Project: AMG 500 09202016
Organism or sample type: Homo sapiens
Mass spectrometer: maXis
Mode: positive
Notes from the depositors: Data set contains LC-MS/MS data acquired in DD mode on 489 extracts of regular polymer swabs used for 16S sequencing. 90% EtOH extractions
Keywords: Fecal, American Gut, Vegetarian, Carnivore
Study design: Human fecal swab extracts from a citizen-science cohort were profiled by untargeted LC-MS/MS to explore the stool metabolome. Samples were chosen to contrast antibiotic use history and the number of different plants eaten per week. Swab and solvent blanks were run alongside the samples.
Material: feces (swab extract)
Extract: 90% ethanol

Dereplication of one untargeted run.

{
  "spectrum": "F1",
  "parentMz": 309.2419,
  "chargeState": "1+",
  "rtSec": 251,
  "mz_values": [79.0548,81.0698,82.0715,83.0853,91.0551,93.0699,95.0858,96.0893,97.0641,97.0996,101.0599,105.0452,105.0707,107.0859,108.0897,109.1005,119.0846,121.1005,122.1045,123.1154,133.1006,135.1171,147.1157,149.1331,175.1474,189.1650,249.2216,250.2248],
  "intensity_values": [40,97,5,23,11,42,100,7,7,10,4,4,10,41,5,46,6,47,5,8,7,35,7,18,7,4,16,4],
  "ion": ["C6H7+","C6H9+","","C6H11+","","C7H9+","C7H11+","","C6H9O+","","","","","C8H11+","","C8H13+","C9H11+","C9H13+","","","C10H13+","C10H15+","C11H15+","C11H17+","","","C17H29O+ (loss of C2H4O2)",""]
}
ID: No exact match. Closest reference: Avocadene 1-acetate, C=CCCCCCCCCCCCC(O)CC(O)COC(C)=O ([M+H-H2O]+ 311.2581), shifted by -2.0157 (-H2). 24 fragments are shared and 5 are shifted. That gives C19H33O3+. Treat the relationship as a lead only.

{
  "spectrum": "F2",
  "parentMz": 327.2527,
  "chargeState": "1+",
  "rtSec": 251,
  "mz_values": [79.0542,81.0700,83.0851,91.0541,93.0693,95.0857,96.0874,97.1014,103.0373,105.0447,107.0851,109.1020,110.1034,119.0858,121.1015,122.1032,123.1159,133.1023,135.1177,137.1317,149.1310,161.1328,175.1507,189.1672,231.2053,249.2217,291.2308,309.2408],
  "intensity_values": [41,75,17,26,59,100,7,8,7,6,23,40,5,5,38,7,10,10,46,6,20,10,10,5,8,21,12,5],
  "ion": ["C6H7+","C6H9+","C6H11+","C7H7+","C7H9+","C7H11+","","C7H13+","","","C8H11+","","","C9H11+","C9H13+","","C9H15+","","","C10H17+","","C12H17+","","","","C17H29O+ (loss of C2H6O3)","C19H31O2+ (loss of 2 H2O)","C19H33O3+ (loss of H2O)"]
}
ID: C19H35O4+; most likely C19H34O4 as [M+H]+. No structure assigned. Class: Fatty Acyls. Estimated probability 0.82.
Candidates for C19H34O4 [M+H]+, with the chance of each: Avocadyne Acetate, C#CCCCCCCCCCCCC(O)CC(O)COC(C)=O, p=0.30 | 1,2-dihydroxyheptadec-16-yn-4-yl acetate, C#CCCCCCCCCCCCC(CC(O)CO)OC(C)=O, p=0.05 | not listed, p=0.65

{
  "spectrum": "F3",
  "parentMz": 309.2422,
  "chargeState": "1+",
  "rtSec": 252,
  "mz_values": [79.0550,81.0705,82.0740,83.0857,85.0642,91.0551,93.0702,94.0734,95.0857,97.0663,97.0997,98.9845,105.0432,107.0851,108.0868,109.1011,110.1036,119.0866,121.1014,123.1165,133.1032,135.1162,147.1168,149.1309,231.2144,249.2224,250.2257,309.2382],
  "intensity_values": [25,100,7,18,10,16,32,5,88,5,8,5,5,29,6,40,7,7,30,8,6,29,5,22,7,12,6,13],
  "ion": ["C6H7+","C6H9+","","C6H11+","C5H9O+","","C7H9+","","C7H11+","","","","","C8H11+","","C8H13+","","","C9H13+","C9H15+","","C10H15+","C11H15+","","","","","C19H33O3+ (precursor)"]
}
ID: Composition C19H33O3+; not identified further. Estimated probability 1.00.
Candidates for C19H34O4 [M+H-H2O]+, with the chance of each: Avocadyne Acetate, C#CCCCCCCCCCCCC(O)CC(O)COC(C)=O, p=0.11 | not listed, p=0.89

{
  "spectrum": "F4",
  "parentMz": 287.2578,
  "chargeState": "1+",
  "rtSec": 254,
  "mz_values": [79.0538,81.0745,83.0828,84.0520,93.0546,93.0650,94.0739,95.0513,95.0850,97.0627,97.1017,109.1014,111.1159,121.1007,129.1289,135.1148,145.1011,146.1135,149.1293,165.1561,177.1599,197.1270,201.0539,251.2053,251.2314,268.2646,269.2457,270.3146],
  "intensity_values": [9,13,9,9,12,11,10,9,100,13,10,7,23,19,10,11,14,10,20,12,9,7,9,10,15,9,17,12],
  "ion": ["C6H7+","","","","C3H9O3+","","","","C7H11+","","C7H13+","C8H13+","C8H15+","C9H13+","","","","","","","","","","","","","C17H33O2+ (loss of H2O)",""]
}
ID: Composition C17H35O3+; not identified further. Estimated probability 0.95.

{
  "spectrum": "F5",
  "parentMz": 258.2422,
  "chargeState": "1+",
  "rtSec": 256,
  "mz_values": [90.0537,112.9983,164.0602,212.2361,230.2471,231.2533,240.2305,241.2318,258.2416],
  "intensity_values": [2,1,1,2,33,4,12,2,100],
  "ion": ["C3H8NO2+","","","C14H30N+ (loss of CH2O2)","C14H32NO+ (loss of CO)","","C15H30NO+ (loss of H2O)","","C15H32NO2+ (precursor)"]
}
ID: C15H32NO2+; most likely C15H31NO2 as [M+H]+. No structure assigned. Estimated probability 0.95.

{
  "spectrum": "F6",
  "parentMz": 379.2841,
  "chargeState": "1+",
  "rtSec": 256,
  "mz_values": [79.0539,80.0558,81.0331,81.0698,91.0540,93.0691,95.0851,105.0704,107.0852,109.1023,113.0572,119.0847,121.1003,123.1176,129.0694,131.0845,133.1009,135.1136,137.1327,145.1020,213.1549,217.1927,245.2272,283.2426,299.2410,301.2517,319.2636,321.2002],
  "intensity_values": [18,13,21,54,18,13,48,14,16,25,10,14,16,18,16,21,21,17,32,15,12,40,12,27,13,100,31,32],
  "ion": ["C6H7+","","C5H5O+","C6H9+","C7H7+","C7H9+","C7H11+","C8H9+","C8H11+","","","C9H11+","C9H13+","","C10H9+","C10H11+","C10H13+","","C10H17+","","","","","C21H31+ (loss of C2H8O4)","","C21H33O+ (loss of C2H6O3)","C21H35O2+ (loss of C2H4O2)",""]
}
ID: Composition C23H39O4+; not identified further. Estimated probability 0.98.

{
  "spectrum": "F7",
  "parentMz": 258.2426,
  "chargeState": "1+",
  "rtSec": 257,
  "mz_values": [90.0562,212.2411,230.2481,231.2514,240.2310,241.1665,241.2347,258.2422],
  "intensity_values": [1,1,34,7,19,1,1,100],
  "ion": ["","","C14H32NO+ (loss of CO)","","C15H30NO+ (loss of H2O)","","","C15H32NO2+ (precursor)"]
}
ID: C15H32NO2+; most likely C15H31NO2 as [M+H]+. No structure assigned. Estimated probability 0.95.

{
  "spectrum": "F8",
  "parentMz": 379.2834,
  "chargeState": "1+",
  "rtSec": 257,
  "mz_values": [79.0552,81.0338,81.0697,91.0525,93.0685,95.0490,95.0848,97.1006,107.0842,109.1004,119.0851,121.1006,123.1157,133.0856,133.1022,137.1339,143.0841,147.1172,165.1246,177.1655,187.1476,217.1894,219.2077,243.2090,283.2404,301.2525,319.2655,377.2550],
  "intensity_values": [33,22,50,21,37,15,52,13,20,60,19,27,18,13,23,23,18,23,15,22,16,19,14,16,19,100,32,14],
  "ion": ["","C5H5O+","C6H9+","","","C6H7O+","C7H11+","C7H13+","","C8H13+","C9H11+","C9H13+","C9H15+","","","","","C11H15+","","","C14H19+","","","C18H27+","C21H31+ (loss of C2H8O4)","C21H33O+ (loss of C2H6O3)","",""]
}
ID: Composition C23H39O4+; not identified further. Estimated probability 0.96.

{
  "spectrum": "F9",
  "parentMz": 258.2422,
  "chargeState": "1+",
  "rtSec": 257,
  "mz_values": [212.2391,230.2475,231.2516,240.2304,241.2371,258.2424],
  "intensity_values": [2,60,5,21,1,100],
  "ion": ["","C14H32NO+ (loss of CO)","","","","C15H32NO2+ (precursor)"]
}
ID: C15H32NO2+; most likely C15H31NO2 as [M+H]+. No structure assigned. Estimated probability 0.95.

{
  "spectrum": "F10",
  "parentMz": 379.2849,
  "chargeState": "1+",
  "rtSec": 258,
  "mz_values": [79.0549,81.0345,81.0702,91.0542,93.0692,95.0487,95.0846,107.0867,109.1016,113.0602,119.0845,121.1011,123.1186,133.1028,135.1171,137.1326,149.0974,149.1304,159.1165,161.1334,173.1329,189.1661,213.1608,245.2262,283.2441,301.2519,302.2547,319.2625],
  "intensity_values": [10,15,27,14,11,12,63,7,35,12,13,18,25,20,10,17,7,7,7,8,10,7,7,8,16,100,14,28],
  "ion": ["C6H7+","","C6H9+","C7H7+","C7H9+","C6H7O+","C7H11+","","C8H13+","C6H9O2+","C9H11+","C9H13+","","","C10H15+","C10H17+","","","C12H15+","","C13H17+","","","C18H29+","","C21H33O+ (loss of C2H6O3)","","C21H35O2+ (loss of C2H4O2)"]
}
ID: C23H39O4+; most likely C23H38O4 as [M+H]+. No structure assigned. Estimated probability 0.79.
Candidates for C23H38O4 [M+H]+, with the chance of each: Persenone A, CCCCCC=CCC=CCCCCCC=CC(=O)CC(O)COC(C)=O, p=0.17 | not listed, p=0.83

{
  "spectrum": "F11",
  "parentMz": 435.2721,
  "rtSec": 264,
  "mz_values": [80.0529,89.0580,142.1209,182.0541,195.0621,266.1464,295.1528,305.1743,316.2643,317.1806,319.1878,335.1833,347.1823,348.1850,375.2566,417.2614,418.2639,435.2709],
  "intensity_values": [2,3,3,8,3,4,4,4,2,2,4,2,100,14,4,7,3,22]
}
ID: Not annotated.

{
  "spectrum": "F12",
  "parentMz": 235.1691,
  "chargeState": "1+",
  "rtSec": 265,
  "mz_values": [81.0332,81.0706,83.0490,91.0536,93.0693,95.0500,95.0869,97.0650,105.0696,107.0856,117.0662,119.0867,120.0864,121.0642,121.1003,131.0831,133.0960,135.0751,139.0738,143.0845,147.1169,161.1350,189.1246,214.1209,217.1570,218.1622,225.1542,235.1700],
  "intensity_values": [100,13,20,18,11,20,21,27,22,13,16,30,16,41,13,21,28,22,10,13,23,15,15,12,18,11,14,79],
  "ion": ["C5H5O+","C6H9+","C5H7O+","C7H7+","C7H9+","","","C6H9O+","C8H9+","C8H11+","","","","C8H9O+","C9H13+","","","","","","C11H15+ (loss of C4H8O2)","","","","","","","C15H23O2+ (precursor)"]
}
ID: Composition C15H23O2+; not identified further. Estimated probability 1.00.

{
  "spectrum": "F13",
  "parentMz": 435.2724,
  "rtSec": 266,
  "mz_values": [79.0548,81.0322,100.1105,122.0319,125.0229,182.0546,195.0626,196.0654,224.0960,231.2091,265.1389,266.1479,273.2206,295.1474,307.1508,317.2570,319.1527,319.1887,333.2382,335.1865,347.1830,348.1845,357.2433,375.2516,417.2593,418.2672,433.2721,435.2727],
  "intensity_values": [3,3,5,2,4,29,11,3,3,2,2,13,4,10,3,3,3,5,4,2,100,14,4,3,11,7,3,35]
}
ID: No confident match or formula.

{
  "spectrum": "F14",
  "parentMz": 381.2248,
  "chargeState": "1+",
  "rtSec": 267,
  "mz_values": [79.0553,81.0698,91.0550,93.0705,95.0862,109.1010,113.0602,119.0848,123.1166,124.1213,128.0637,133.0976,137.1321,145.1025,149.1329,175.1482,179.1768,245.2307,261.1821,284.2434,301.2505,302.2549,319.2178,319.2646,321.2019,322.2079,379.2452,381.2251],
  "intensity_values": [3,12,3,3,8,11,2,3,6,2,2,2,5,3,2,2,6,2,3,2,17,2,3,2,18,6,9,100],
  "ion": ["","C6H9+","C7H7+","C7H9+","C7H11+","C8H13+","C6H9O2+","C9H11+","C9H15+","","","","C10H17+","","C11H17+","C13H19+","","","C15H26NaO2+","","","","","","C17H30NaO4+ (loss of C2H4O2)","","","C19H34NaO6+ (precursor)"]
}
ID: C19H34NaO6+; most likely C19H34O6 as [M+Na]+. No structure assigned. Estimated probability 0.95.

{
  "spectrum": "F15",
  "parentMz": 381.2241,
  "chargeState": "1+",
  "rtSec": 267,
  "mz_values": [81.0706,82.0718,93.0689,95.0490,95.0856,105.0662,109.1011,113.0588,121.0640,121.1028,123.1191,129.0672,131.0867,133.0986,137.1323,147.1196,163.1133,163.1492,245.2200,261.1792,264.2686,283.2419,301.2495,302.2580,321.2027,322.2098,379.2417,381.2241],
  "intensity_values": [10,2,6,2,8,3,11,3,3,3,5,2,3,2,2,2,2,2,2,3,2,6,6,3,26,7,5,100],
  "ion": ["C6H9+","","C7H9+","C6H7O+","C7H11+","","C8H13+","C6H9O2+","C8H9O+","","","","","","C10H17+","","","","","","","","","","C17H30NaO4+ (loss of C2H4O2)","","","C19H34NaO6+ (precursor)"]
}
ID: C19H34NaO6+; most likely C19H34O6 as [M+Na]+. No structure assigned. Estimated probability 0.95.

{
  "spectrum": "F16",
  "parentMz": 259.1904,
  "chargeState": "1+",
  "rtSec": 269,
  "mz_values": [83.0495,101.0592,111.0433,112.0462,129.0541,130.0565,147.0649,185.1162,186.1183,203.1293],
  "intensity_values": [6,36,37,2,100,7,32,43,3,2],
  "ion": ["C5H7O+","C5H9O2+ from *C(=O)OCCCC","C6H7O2+","","C6H9O3+","","C6H11O4+","C10H17O3+ from *C(=O)CCCCC(=O)OCCCC","",""]
}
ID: Putatively dibutyladipate (C14H26O4, [M+H]+): CCCCOC(=O)CCCCC(=O)OCCCC. Class: Lipids and lipid-like molecules / Fatty Acyls.

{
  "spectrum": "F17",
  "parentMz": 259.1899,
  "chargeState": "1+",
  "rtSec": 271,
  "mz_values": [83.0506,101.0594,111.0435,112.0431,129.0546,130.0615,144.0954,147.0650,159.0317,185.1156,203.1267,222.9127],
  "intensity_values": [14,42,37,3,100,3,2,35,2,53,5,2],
  "ion": ["","C5H9O2+ from *C(=O)OCCCC","C6H7O2+","","C6H9O3+","","","C6H11O4+","","","C10H19O4+ from *OC(=O)CCCCC(=O)OCCCC",""]
}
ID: Putatively dibutyladipate (C14H26O4, [M+H]+): CCCCOC(=O)CCCCC(=O)OCCCC. Compound class: Lipids and lipid-like molecules > Fatty Acyls.

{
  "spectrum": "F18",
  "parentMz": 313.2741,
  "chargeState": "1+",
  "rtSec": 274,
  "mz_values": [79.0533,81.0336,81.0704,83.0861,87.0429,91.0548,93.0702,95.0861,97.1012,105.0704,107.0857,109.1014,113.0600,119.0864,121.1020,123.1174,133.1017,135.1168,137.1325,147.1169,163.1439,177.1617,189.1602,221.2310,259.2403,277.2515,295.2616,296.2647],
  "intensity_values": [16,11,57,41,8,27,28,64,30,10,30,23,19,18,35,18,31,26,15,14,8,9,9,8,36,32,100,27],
  "ion": ["C6H7+","C5H5O+","C6H9+","C6H11+","C4H7O2+","C7H7+","C7H9+","C7H11+","C7H13+","C8H9+","C8H11+","C8H13+","C6H9O2+","","","C9H15+","C10H13+","C10H15+","C10H17+","C11H15+","","","","","C19H31+ (loss of 3 H2O)","C19H33O+ (loss of 2 H2O)","C19H35O2+ (loss of H2O)",""]
}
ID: C19H37O3+; most likely C19H36O3 as [M+H]+. No structure assigned. Estimated probability 0.78.

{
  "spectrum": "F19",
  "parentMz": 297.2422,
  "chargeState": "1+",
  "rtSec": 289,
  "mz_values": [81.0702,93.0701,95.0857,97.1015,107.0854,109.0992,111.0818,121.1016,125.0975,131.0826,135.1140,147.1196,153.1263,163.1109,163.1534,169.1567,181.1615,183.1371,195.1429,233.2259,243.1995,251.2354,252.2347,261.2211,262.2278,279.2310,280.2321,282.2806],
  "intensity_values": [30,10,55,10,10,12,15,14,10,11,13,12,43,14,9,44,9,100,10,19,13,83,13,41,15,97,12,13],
  "ion": ["C6H9+","C7H9+","C7H11+","C7H13+","C8H11+","","","C9H13+","","","","","C10H17O+","C11H15O+","","","","C11H19O2+","","C17H29+ (loss of CH2O2 + H2O)","","C17H31O+ (loss of CH2O2)","","C18H29O+ (loss of 2 H2O)","C18H30O+•","C18H31O2+ (loss of H2O)","",""]
}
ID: Composition C18H33O3+; not identified further. Estimated probability 1.00.

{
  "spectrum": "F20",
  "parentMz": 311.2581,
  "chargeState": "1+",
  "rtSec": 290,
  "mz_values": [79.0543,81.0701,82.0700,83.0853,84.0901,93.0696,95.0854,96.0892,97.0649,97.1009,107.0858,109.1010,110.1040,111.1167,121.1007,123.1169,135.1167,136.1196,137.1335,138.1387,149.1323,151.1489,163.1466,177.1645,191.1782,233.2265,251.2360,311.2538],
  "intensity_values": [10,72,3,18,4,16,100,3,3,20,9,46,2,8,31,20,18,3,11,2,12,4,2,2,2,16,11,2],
  "ion": ["C6H7+","C6H9+","","C6H11+","","C7H9+","C7H11+","","","C7H13+","C8H11+","C8H13+","","C8H15+","C9H13+","C9H15+","C10H15+","","","","C11H17+","","","","","C17H29+ (loss of C2H6O3)","C17H31O+ (loss of C2H4O2)","C19H35O3+ (precursor)"]
}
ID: Composition C19H35O3+; not identified further. Class: Fatty Acyls. Estimated probability 1.00.

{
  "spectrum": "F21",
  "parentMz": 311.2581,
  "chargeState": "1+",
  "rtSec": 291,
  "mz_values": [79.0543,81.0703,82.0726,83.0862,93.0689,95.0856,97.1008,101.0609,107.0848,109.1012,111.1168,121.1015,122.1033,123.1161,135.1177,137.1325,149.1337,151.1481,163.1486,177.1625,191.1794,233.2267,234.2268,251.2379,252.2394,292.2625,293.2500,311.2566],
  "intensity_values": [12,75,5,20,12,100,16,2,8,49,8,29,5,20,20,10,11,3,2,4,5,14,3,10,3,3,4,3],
  "ion": ["C6H7+","C6H9+","","C6H11+","C7H9+","C7H11+","C7H13+","","C8H11+","C8H13+","C8H15+","C9H13+","","C9H15+","","C10H17+","","","","","C14H23+","C17H29+ (loss of C2H6O3)","","","","","","C19H35O3+ (precursor)"]
}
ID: Composition C19H35O3+; not identified further. Class: Fatty Acyls. Estimated probability 1.00.

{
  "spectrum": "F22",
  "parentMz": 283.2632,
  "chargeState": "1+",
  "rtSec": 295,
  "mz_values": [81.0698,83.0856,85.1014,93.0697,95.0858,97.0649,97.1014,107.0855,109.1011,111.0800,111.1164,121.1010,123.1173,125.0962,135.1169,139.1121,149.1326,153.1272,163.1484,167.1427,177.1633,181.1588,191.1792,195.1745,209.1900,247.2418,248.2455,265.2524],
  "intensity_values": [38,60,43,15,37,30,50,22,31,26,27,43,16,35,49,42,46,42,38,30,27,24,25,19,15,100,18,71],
  "ion": ["C6H9+","C6H11+","C6H13+","C7H9+","C7H11+","C6H9O+","C7H13+","C8H11+","C8H13+","C7H11O+","C8H15+","C9H13+","C9H15+","C8H13O+","C10H15+","C9H15O+","C11H17+","C10H17O+","","C11H19O+","","C12H21O+","","C13H23O+ (loss of C5H12O)","C14H25O+ (loss of C4H10O)","C18H31+ (loss of 2 H2O)","","C18H33O+ (loss of H2O)"]
}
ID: Composition C18H35O2+; not identified further. Estimated probability 1.00.
